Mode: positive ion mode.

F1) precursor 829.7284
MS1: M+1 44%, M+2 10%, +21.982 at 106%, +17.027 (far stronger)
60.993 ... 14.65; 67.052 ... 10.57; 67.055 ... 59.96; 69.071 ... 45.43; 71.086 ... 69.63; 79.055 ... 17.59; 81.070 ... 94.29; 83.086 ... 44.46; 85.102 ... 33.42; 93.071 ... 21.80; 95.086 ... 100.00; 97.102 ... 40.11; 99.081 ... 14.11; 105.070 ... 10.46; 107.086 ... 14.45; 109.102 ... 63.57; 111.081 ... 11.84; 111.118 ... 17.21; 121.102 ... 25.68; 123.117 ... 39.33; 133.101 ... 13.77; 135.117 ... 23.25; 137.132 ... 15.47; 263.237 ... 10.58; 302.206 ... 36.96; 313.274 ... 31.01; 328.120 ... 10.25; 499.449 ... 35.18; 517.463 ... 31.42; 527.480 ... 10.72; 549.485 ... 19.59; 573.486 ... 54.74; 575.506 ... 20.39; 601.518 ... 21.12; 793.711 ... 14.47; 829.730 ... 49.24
Tentative composition C53H97O6+. tR 14.0 min.
Peak assignments: 60.993: CHO3+ | 67.055: C5H7+ | 69.071: C5H9+ | 71.086: C5H11+ | 79.055: C6H7+ | 81.070: C6H9+ | 83.086: C6H11+ | 85.102: C6H13+ | 93.071: C7H9+ | 95.086: C7H11+ | 97.102: C7H13+ | 99.081: C6H11O+ | 105.070: C8H9+ | 107.086: C8H11+ | 109.102: C8H13+ | 111.081: C7H11O+ | 111.118: C8H15+ | 121.102: C9H13+ | 123.117: C9H15+ | 133.101: C10H13+ | 135.117: C10H15+ | 137.132: C10H17+ | 263.237: C18H31O+ | 313.274: C19H37O3+ | 517.463: C34H61O3+ | 575.506: C37H67O4+ | 793.711: C53H93O4+ (loss of 2 H2O) | 829.730: precursor

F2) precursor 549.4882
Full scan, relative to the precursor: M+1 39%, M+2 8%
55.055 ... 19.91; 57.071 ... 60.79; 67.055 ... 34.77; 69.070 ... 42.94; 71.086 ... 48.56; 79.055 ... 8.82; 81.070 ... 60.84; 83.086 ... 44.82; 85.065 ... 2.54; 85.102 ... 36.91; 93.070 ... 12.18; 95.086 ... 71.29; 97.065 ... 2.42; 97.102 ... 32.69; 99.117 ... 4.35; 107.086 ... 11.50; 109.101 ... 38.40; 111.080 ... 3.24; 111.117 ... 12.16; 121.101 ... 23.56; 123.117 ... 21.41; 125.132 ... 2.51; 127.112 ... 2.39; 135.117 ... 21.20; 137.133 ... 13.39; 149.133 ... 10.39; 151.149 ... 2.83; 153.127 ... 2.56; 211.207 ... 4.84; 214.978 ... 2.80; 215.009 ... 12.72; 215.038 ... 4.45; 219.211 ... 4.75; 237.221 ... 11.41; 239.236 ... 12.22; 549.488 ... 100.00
The ion is C35H65O4+. Estimated probability 1.00. tR 14.0 min.
Peak assignments: 55.055: C4H7+ | 57.071: C4H9+ | 67.055: C5H7+ | 69.070: C5H9+ | 71.086: C5H11+ | 79.055: C6H7+ | 81.070: C6H9+ | 83.086: C6H11+ | 85.102: C6H13+ | 93.070: C7H9+ | 95.086: C7H11+ | 97.102: C7H13+ | 99.117: C7H15+ | 107.086: C8H11+ | 109.101: C8H13+ | 111.080: C7H11O+ | 111.117: C8H15+ | 121.101: C9H13+ | 123.117: C9H15+ | 135.117: C10H15+ | 137.133: C10H17+ | 149.133: C11H17+ | 211.207: C14H27O+ | 219.211: C16H27+ | 549.488: precursor

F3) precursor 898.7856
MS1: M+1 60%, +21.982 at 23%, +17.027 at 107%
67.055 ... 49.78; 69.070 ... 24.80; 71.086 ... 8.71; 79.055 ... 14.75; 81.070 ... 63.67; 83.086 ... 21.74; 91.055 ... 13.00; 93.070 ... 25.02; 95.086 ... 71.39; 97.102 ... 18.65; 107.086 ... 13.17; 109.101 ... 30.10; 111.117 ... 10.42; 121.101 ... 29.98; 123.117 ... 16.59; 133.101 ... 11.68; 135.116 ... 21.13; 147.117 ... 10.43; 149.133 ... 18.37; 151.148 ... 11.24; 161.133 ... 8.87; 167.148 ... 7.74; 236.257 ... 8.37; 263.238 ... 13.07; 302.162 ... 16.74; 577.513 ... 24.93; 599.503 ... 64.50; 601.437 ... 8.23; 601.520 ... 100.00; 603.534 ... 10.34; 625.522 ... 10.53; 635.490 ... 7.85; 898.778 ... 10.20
Level 3: TG 54:5 | C57H100O6 | [M+NH4]+. tR 14.6 min.
Peak assignments: 67.055: C5H7+ | 69.070: C5H9+ | 71.086: C5H11+ | 79.055: C6H7+ | 81.070: C6H9+ | 83.086: C6H11+ | 91.055: C7H7+ | 93.070: C7H9+ | 95.086: C7H11+ | 97.102: C7H13+ | 107.086: C8H11+ | 109.101: C8H13+ | 111.117: C8H15+ | 121.101: C9H13+ | 123.117: C9H15+ | 133.101: C10H13+ | 135.116: C10H15+ | 147.117: C11H15+ | 149.133: C11H17+ | 151.148: C11H19+ | 161.133: C12H17+ | 263.238: C18H31O+ | 302.162: C14H24NO6+ | 599.503: C39H67O4+ | 601.520: C39H69O4+ | 625.522: C41H69O4+

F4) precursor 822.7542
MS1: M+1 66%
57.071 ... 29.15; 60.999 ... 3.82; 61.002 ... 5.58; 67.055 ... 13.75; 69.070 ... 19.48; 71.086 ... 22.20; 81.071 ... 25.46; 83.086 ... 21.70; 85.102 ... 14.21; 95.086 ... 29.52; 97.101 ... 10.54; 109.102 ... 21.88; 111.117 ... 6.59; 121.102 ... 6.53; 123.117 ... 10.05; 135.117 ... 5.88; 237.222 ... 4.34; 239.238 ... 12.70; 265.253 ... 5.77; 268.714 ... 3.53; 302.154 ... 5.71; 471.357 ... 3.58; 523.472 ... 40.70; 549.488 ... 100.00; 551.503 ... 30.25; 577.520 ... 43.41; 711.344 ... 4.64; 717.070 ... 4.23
Lipid: TG 48:1 (C51H96O6, [M+NH4]+). Only the total of carbons and double bonds is known. tR 14.3 min.
Peak assignments: 57.071: C4H9+ | 67.055: C5H7+ | 69.070: C5H9+ | 71.086: C5H11+ | 81.071: C6H9+ | 83.086: C6H11+ | 85.102: C6H13+ | 95.086: C7H11+ | 97.101: C7H13+ | 109.102: C8H13+ | 111.117: C8H15+ | 121.102: C9H13+ | 123.117: C9H15+ | 135.117: C10H15+ | 237.222: C16H29O+ | 239.238: C16H31O+ | 265.253: C18H33O+ | 523.472: C33H63O4+ | 549.488: C35H65O4+ | 551.503: C35H67O4+ | 577.520: C37H69O4+

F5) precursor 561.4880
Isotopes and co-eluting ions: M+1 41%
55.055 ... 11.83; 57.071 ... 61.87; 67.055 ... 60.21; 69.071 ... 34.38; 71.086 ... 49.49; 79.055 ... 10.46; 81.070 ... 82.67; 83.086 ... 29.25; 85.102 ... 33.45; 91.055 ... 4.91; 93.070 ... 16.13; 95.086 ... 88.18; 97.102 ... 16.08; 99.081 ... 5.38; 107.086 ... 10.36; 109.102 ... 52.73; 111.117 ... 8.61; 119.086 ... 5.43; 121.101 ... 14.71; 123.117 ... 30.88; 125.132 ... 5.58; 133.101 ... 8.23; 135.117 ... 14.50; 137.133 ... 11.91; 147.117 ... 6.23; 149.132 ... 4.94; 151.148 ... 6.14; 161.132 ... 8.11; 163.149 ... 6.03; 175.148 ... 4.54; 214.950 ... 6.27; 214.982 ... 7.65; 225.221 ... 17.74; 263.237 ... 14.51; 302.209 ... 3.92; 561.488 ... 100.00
The ion is C36H65O4+. Likely class: Fatty Acyls. Estimated probability 1.00. tR 14.2 min.
Peak assignments: 55.055: C4H7+ | 57.071: C4H9+ | 67.055: C5H7+ | 69.071: C5H9+ | 71.086: C5H11+ | 79.055: C6H7+ | 81.070: C6H9+ | 83.086: C6H11+ | 85.102: C6H13+ | 91.055: C7H7+ | 93.070: C7H9+ | 95.086: C7H11+ | 97.102: C7H13+ | 99.081: C6H11O+ | 107.086: C8H11+ | 109.102: C8H13+ | 111.117: C8H15+ | 119.086: C9H11+ | 121.101: C9H13+ | 123.117: C9H15+ | 125.132: C9H17+ | 133.101: C10H13+ | 135.117: C10H15+ | 137.133: C10H17+ | 147.117: C11H15+ | 149.132: C11H17+ | 151.148: C11H19+ | 161.132: C12H17+ | 163.149: C12H19+ | 175.148: C13H19+ | 225.221: C15H29O+ | 561.488: precursor

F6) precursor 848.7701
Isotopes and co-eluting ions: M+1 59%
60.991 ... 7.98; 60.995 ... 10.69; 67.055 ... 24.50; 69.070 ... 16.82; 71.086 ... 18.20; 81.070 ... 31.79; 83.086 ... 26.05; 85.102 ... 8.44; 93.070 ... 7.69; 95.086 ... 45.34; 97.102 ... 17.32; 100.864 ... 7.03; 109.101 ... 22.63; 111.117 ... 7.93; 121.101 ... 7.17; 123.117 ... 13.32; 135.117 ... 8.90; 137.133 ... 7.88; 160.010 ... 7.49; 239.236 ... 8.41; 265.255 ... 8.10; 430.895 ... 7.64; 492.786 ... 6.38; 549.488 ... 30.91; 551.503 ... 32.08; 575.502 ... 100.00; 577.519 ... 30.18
Level 3: TG 50:2 | C53H98O6 | [M+NH4]+. tR 14.4 min.
Peak assignments: 60.991: CHO3+ | 67.055: C5H7+ | 69.070: C5H9+ | 71.086: C5H11+ | 81.070: C6H9+ | 83.086: C6H11+ | 85.102: C6H13+ | 93.070: C7H9+ | 95.086: C7H11+ | 97.102: C7H13+ | 109.101: C8H13+ | 111.117: C8H15+ | 121.101: C9H13+ | 123.117: C9H15+ | 135.117: C10H15+ | 137.133: C10H17+ | 265.255: C18H33O+ | 549.488: C35H65O4+ | 551.503: C35H67O4+ | 577.519: C37H69O4+

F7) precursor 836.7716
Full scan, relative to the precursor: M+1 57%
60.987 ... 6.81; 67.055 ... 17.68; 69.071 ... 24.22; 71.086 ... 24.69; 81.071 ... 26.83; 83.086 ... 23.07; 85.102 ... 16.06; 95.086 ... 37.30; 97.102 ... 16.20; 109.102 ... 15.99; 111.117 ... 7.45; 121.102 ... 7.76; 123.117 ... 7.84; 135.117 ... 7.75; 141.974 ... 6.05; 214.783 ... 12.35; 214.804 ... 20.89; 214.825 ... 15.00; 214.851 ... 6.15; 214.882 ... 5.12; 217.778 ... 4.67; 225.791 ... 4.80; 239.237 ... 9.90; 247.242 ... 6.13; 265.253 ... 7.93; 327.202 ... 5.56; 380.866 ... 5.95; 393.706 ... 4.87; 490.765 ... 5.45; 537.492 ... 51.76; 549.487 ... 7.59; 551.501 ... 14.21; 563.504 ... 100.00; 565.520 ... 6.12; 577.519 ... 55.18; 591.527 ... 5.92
Lipid: TG 49:1 (C52H98O6, [M+NH4]+). tR 14.5 min.
Peak assignments: 67.055: C5H7+ | 69.071: C5H9+ | 71.086: C5H11+ | 81.071: C6H9+ | 83.086: C6H11+ | 85.102: C6H13+ | 95.086: C7H11+ | 97.102: C7H13+ | 109.102: C8H13+ | 111.117: C8H15+ | 121.102: C9H13+ | 123.117: C9H15+ | 135.117: C10H15+ | 239.237: C16H31O+ | 265.253: C18H33O+ | 537.492: C34H65O4+ | 549.487: C35H65O4+ | 563.504: C36H67O4+ | 565.520: C36H69O4+ | 577.519: C37H69O4+

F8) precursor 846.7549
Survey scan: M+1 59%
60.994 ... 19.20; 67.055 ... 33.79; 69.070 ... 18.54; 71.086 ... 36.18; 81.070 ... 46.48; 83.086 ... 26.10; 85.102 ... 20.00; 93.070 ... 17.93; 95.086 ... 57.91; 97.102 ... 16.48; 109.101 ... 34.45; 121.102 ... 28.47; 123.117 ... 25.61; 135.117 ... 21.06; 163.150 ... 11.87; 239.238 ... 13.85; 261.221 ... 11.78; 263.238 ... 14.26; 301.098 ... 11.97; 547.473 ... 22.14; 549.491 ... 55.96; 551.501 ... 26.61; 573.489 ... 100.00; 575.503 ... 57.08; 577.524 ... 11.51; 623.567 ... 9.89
Level 3: TG 50:3 | C53H96O6 | [M+NH4]+. Only the total of carbons and double bonds is known. tR 14.2 min.
Peak assignments: 67.055: C5H7+ | 69.070: C5H9+ | 71.086: C5H11+ | 81.070: C6H9+ | 83.086: C6H11+ | 85.102: C6H13+ | 93.070: C7H9+ | 95.086: C7H11+ | 97.102: C7H13+ | 109.101: C8H13+ | 121.102: C9H13+ | 123.117: C9H15+ | 135.117: C10H15+ | 163.150: C12H19+ | 239.238: C16H31O+ | 261.221: C18H29O+ | 263.238: C18H31O+ | 547.473: C35H63O4+ | 549.491: C35H65O4+ | 573.489: C37H65O4+ | 575.503: C37H67O4+

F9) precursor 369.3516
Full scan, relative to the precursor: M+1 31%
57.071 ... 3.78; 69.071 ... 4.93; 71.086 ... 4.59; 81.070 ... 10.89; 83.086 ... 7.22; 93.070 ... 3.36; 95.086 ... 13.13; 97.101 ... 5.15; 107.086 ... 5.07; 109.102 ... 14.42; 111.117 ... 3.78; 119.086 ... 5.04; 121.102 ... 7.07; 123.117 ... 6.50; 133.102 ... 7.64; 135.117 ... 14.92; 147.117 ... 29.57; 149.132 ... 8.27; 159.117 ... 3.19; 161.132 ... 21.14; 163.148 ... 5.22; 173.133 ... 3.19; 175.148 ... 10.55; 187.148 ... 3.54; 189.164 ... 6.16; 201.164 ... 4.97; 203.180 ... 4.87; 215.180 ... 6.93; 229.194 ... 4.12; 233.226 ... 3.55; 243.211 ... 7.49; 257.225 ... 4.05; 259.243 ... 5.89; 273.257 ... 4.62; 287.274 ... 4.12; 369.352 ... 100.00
The ion is C27H45+. Likely class: Steroids and steroid derivatives. Possibly formed in the source. Estimated probability 1.00. tR 14.6 min.
Peak assignments: 57.071: C4H9+ | 69.071: C5H9+ | 71.086: C5H11+ | 81.070: C6H9+ | 83.086: C6H11+ | 93.070: C7H9+ | 95.086: C7H11+ | 97.101: C7H13+ | 107.086: C8H11+ | 109.102: C8H13+ | 111.117: C8H15+ | 119.086: C9H11+ | 121.102: C9H13+ | 123.117: C9H15+ | 133.102: C10H13+ | 135.117: C10H15+ | 147.117: C11H15+ | 149.132: C11H17+ | 159.117: C12H15+ | 161.132: C12H17+ | 163.148: C12H19+ | 173.133: C13H17+ (loss of C14H28) | 175.148: C13H19+ (loss of C14H26) | 187.148: C14H19+ (loss of C13H26) | 189.164: C14H21+ (loss of C13H24) | 201.164: C15H21+ (loss of C12H24) | 203.180: C15H23+ (loss of C12H22) | 215.180: C16H23+ (loss of C11H22) | 243.211: C18H27+ (loss of C9H18) | 259.243: C19H31+ (loss of C8H14) | 287.274: C21H35+ (loss of C6H10) | 369.352: precursor

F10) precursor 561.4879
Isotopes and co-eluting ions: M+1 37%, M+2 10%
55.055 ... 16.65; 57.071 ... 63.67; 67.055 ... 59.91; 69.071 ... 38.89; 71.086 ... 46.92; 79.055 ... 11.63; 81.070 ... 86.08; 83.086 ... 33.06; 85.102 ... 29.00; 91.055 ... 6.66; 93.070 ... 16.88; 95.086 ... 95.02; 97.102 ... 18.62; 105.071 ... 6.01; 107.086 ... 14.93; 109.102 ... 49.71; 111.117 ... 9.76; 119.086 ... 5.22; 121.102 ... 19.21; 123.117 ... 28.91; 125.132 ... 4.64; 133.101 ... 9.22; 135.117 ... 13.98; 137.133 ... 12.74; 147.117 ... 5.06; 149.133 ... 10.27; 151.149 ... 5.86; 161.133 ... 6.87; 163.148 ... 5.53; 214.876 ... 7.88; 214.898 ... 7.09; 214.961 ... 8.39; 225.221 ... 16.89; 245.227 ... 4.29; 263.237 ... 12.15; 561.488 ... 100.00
The ion is C36H65O4+. Estimated probability 1.00. tR 13.9 min.
Peak assignments: 55.055: C4H7+ | 57.071: C4H9+ | 67.055: C5H7+ | 69.071: C5H9+ | 71.086: C5H11+ | 79.055: C6H7+ | 81.070: C6H9+ | 83.086: C6H11+ | 85.102: C6H13+ | 91.055: C7H7+ | 93.070: C7H9+ | 95.086: C7H11+ | 97.102: C7H13+ | 105.071: C8H9+ | 107.086: C8H11+ | 109.102: C8H13+ | 111.117: C8H15+ | 119.086: C9H11+ | 121.102: C9H13+ | 123.117: C9H15+ | 125.132: C9H17+ | 133.101: C10H13+ | 135.117: C10H15+ | 137.133: C10H17+ | 147.117: C11H15+ | 149.133: C11H17+ | 151.149: C11H19+ | 161.133: C12H17+ | 163.148: C12H19+ | 245.227: C18H29+ | 263.237: C18H31O+ | 561.488: precursor

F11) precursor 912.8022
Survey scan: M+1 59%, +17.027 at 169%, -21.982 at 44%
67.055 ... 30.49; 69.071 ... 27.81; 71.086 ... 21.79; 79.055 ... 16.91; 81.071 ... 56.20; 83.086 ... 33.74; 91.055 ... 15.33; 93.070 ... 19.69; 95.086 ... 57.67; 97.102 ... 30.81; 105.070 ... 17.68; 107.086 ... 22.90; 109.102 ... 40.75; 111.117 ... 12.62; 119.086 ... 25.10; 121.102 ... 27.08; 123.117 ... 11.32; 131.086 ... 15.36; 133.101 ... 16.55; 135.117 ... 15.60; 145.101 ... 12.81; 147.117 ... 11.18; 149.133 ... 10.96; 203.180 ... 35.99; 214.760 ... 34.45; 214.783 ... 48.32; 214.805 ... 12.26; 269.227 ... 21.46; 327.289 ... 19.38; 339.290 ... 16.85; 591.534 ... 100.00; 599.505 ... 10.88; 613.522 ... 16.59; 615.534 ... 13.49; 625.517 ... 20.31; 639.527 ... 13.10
Level 3: TG 55:5 | C58H102O6 | [M+NH4]+. Only the total of carbons and double bonds is known. tR 14.5 min.
Peak assignments: 67.055: C5H7+ | 69.071: C5H9+ | 71.086: C5H11+ | 79.055: C6H7+ | 81.071: C6H9+ | 83.086: C6H11+ | 91.055: C7H7+ | 93.070: C7H9+ | 95.086: C7H11+ | 97.102: C7H13+ | 105.070: C8H9+ | 107.086: C8H11+ | 109.102: C8H13+ | 111.117: C8H15+ | 119.086: C9H11+ | 121.102: C9H13+ | 123.117: C9H15+ | 131.086: C10H11+ | 133.101: C10H13+ | 135.117: C10H15+ | 145.101: C11H13+ | 147.117: C11H15+ | 149.133: C11H17+ | 203.180: C15H23+ | 269.227: C20H29+ | 327.289: C20H39O3+ | 339.290: C21H39O3+ | 599.505: C39H67O4+ | 613.522: C40H69O4+ | 615.534: C40H71O4+ | 639.527: C41H69NO4+•

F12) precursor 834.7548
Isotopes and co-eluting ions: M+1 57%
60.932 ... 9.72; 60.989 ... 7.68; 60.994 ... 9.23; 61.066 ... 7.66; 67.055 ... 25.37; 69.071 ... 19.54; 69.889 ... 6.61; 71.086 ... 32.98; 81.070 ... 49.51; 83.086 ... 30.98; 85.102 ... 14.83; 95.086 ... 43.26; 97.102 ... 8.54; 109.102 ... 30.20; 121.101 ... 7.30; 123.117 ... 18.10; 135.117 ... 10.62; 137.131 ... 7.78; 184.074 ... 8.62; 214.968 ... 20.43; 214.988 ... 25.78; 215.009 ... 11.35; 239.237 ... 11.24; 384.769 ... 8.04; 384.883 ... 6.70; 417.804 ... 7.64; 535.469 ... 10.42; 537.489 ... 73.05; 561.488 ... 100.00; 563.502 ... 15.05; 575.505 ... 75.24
triacylglycerol; TG 49:2; C52H96O6; [M+NH4]+. tR 14.2 min.
Peak assignments: 61.066: C3H9O+ | 67.055: C5H7+ | 69.071: C5H9+ | 71.086: C5H11+ | 81.070: C6H9+ | 83.086: C6H11+ | 85.102: C6H13+ | 95.086: C7H11+ | 97.102: C7H13+ | 109.102: C8H13+ | 123.117: C9H15+ | 135.117: C10H15+ | 239.237: C16H31O+ | 537.489: C34H65O4+ | 561.488: C36H65O4+ | 575.505: C37H67O4+

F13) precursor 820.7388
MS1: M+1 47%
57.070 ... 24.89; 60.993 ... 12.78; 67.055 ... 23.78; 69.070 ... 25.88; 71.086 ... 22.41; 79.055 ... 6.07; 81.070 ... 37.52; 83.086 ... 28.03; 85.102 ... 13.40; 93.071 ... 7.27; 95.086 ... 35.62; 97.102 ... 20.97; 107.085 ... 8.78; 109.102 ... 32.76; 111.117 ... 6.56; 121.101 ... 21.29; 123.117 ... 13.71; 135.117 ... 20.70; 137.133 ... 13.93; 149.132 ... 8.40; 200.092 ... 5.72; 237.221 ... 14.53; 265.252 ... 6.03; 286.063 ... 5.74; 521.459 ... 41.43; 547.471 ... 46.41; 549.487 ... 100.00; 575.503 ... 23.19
Lipid: TG 48:2 (C51H94O6, [M+NH4]+). tR 14.0 min.
Peak assignments: 57.070: C4H9+ | 60.993: CHO3+ | 67.055: C5H7+ | 69.070: C5H9+ | 71.086: C5H11+ | 79.055: C6H7+ | 81.070: C6H9+ | 83.086: C6H11+ | 85.102: C6H13+ | 93.071: C7H9+ | 95.086: C7H11+ | 97.102: C7H13+ | 107.085: C8H11+ | 109.102: C8H13+ | 111.117: C8H15+ | 121.101: C9H13+ | 123.117: C9H15+ | 135.117: C10H15+ | 137.133: C10H17+ | 149.132: C11H17+ | 200.092: C9H14NO4+ | 521.459: C33H61O4+ | 549.487: C35H65O4+

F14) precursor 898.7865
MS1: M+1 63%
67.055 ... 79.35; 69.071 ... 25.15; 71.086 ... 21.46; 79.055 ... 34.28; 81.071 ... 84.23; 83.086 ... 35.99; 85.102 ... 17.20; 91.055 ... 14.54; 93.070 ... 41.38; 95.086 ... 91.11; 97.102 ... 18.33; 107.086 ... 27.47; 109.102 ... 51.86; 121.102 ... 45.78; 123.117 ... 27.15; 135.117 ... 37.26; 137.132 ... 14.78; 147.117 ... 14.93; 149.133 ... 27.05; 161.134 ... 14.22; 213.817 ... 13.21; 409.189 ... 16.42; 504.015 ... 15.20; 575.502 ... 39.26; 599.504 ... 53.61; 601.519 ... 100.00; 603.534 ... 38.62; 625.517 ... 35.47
Level 3: TG 54:5 | C57H100O6 | [M+NH4]+. tR 14.2 min.
Peak assignments: 67.055: C5H7+ | 69.071: C5H9+ | 71.086: C5H11+ | 79.055: C6H7+ | 81.071: C6H9+ | 83.086: C6H11+ | 85.102: C6H13+ | 91.055: C7H7+ | 93.070: C7H9+ | 95.086: C7H11+ | 97.102: C7H13+ | 107.086: C8H11+ | 109.102: C8H13+ | 121.102: C9H13+ | 123.117: C9H15+ | 135.117: C10H15+ | 137.132: C10H17+ | 147.117: C11H15+ | 149.133: C11H17+ | 161.134: C12H17+ | 599.504: C39H67O4+ | 601.519: C39H69O4+

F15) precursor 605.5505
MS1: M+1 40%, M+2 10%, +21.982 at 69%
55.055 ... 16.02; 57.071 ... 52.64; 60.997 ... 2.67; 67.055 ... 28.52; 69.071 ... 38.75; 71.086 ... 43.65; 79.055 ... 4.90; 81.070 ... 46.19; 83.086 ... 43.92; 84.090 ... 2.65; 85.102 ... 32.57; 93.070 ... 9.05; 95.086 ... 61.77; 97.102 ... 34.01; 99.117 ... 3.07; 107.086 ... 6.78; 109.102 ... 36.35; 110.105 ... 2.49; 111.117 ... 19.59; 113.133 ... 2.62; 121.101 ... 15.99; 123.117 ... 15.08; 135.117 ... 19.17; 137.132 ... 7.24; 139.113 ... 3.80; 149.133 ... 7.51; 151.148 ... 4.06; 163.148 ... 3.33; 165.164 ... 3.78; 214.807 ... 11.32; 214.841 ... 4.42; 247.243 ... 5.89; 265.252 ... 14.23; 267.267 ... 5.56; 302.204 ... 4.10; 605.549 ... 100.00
The ion is C39H73O4+. Estimated probability 1.00. tR 14.6 min.
Peak assignments: 55.055: C4H7+ | 57.071: C4H9+ | 67.055: C5H7+ | 69.071: C5H9+ | 71.086: C5H11+ | 79.055: C6H7+ | 81.070: C6H9+ | 83.086: C6H11+ | 85.102: C6H13+ | 93.070: C7H9+ | 95.086: C7H11+ | 97.102: C7H13+ | 99.117: C7H15+ | 107.086: C8H11+ | 109.102: C8H13+ | 111.117: C8H15+ | 113.133: C8H17+ | 121.101: C9H13+ | 123.117: C9H15+ | 135.117: C10H15+ | 137.132: C10H17+ | 139.113: C9H15O+ | 149.133: C11H17+ | 151.148: C11H19+ | 163.148: C12H19+ | 165.164: C12H21+ | 247.243: C18H31+ | 605.549: precursor

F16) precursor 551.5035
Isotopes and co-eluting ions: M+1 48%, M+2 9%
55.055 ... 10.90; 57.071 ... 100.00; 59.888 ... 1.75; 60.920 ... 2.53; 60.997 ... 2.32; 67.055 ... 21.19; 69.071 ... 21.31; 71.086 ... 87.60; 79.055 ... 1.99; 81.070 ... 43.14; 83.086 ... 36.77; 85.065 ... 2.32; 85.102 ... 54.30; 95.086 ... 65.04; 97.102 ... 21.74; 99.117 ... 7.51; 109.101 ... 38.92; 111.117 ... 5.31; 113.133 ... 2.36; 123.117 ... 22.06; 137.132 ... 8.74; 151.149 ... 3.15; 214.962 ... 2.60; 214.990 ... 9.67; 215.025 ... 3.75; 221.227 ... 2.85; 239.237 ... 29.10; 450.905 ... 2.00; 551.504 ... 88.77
The ion is C35H67O4+. Likely class: Glycerolipids. Estimated probability 1.00. tR 14.4 min.
Peak assignments: 55.055: C4H7+ | 57.071: C4H9+ | 67.055: C5H7+ | 69.071: C5H9+ | 71.086: C5H11+ | 81.070: C6H9+ | 83.086: C6H11+ | 85.102: C6H13+ | 95.086: C7H11+ | 97.102: C7H13+ | 99.117: C7H15+ | 109.101: C8H13+ | 111.117: C8H15+ | 123.117: C9H15+ | 137.132: C10H17+ | 551.504: precursor

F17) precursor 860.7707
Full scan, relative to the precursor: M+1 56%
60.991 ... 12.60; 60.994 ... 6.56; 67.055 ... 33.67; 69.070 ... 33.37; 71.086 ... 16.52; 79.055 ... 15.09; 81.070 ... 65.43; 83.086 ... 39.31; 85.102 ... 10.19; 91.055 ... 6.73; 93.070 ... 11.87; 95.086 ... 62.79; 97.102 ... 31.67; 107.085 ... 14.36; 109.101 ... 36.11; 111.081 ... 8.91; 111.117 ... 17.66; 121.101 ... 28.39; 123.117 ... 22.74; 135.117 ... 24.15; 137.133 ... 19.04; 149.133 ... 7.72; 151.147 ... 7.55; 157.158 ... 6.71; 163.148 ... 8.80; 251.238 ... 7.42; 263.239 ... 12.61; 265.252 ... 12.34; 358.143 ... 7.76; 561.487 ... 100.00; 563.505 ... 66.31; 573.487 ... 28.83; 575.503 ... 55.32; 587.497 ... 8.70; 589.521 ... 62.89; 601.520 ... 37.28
Level 3: TG 51:3 | C54H98O6 | [M+NH4]+. tR 14.2 min.
Peak assignments: 67.055: C5H7+ | 69.070: C5H9+ | 71.086: C5H11+ | 79.055: C6H7+ | 81.070: C6H9+ | 83.086: C6H11+ | 85.102: C6H13+ | 91.055: C7H7+ | 93.070: C7H9+ | 95.086: C7H11+ | 97.102: C7H13+ | 107.085: C8H11+ | 109.101: C8H13+ | 111.081: C7H11O+ | 111.117: C8H15+ | 121.101: C9H13+ | 123.117: C9H15+ | 135.117: C10H15+ | 137.133: C10H17+ | 149.133: C11H17+ | 157.158: C10H21O+ | 163.148: C12H19+ | 251.238: C17H31O+ | 263.239: C18H31O+ | 265.252: C18H33O+ | 561.487: C36H65O4+ | 563.505: C36H67O4+ | 573.487: C37H65O4+ | 589.521: C38H69O4+ | 601.520: C39H69O4+

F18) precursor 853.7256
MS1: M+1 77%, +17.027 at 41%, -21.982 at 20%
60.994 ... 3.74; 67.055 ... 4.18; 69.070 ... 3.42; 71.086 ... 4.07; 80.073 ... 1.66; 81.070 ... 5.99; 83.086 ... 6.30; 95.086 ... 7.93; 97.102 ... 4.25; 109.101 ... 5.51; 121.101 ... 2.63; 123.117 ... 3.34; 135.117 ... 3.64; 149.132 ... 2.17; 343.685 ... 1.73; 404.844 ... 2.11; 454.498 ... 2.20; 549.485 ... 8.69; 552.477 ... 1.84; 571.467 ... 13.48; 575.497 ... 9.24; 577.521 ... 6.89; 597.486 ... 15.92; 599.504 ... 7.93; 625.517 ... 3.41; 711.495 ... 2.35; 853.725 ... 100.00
Ion C53H98NaO6+, likely [M+Na]+ of C53H98O6; structure open. Likely class: Glycerolipids. Estimated probability 0.92. tR 14.3 min.
Peak assignments: 67.055: C5H7+ | 69.070: C5H9+ | 71.086: C5H11+ | 81.070: C6H9+ | 83.086: C6H11+ | 95.086: C7H11+ | 97.102: C7H13+ | 109.101: C8H13+ | 121.101: C9H13+ | 123.117: C9H15+ | 135.117: C10H15+ | 549.485: C33H66NaO4+ | 597.486: C37H66NaO4+ | 625.517: C39H70NaO4+ | 853.725: precursor

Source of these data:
Organism or sample type: Mus musculus
Mass spectrometer: Thermo Q Exactive HF-X Orbitrap
Study design: Mice carrying the p53 K316P mutation, which shifts p53 toward the cytoplasm, show higher liver lipid levels. Liver lipidomics compared four wild type and four K316P mutant mice to probe the mechanism.
Extract: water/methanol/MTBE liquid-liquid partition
Genotype: p53 K316P mutant
Material: liver
Strain: C57BL/6J
Method: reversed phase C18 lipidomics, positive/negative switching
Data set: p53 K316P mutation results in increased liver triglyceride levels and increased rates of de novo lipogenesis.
